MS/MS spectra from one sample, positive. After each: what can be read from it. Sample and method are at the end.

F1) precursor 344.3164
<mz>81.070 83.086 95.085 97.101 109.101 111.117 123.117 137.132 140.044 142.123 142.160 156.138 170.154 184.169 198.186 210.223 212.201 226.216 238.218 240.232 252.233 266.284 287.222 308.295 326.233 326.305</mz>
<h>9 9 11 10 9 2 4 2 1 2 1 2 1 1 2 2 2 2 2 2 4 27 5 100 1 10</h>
<assignment>"C6H9+" "C6H11+" "C7H11+" "C7H13+" "C8H13+" "" "C9H15+" "" "" "" "" "" "" "" "" "" "" "" "" "" "" "C18H36N+ (C2H6O3 lost)" "" "C20H38NO+ (2 H2O lost)" "" "C20H40NO2+ (H2O lost)"</assignment>
What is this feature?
Likely formula C20H41NO3 ([M+H]+, ion C20H42NO3+). Estimated probability 1.00. Retention 4.5 min.

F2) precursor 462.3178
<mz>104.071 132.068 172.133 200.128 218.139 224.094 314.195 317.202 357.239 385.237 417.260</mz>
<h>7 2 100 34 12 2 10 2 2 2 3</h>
<assignment>"C4H10NO2+" "" "C9H18NO2+" "C10H18NO3+" "C10H20NO4+" "" "C16H28NO5+" "" "" "" ""</assignment>
Best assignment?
Likely formula C22H40N2O7 ([M+NH4]+, ion C22H44N3O7+). Class: Peptidomimetics. Estimated probability 0.93. Retention 4.5 min.

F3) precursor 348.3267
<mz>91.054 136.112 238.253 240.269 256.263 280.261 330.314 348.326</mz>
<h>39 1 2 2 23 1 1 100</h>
<assignment>"C7H7+" "" "C16H32N+" "C16H34N+" "C16H34NO+ (C7H8 lost)" "" "" "C23H42NO+ (precursor)"</assignment>
Best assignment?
The ion is C23H42NO+. Class: Benzene and substituted derivatives. Estimated probability 1.00. Retention 4.6 min.

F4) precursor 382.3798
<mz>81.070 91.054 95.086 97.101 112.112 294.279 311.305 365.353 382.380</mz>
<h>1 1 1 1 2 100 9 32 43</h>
<assignment>"" "" "" "" "" "C19H36NO+ (C4H12N2 lost)" "C19H39N2O+ (C4H9N lost)" "C23H45N2O+ (NH3 lost)" "C23H48N3O+ (precursor)"</assignment>
Identity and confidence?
Likely formula C23H47N3O ([M+H]+, ion C23H48N3O+). Class: Carboximidic acids and derivatives. Estimated probability 0.99. Retention 4.6 min.

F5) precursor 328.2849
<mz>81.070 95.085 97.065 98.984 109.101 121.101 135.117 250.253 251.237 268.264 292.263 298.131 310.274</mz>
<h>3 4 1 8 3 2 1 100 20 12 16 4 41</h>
<assignment>"" "" "" "" "" "" "" "C17H32N+ (C2H6O3 lost)" "C17H31O+ (C2H7NO2 lost)" "C17H34NO+ (C2H4O2 lost)" "C19H34NO+ (2 H2O lost)" "" "C19H36NO2+ (H2O lost)"</assignment>
Annotation?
[M+H]+ of Cer 19:1;O2, C19H37NO3. Estimated probability 0.92. Retention 4.6 min.

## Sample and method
Organism or sample type: Bacillus cereus
MS platform: Q Exactive
Preparation in this study: Solid LB culture, 48 h; LC-MS/MS on a Q Exactive.
Time: 48 h
Strain: AH187
Medium: LB agar
Genotype: eps mutant
Title: Baccereus
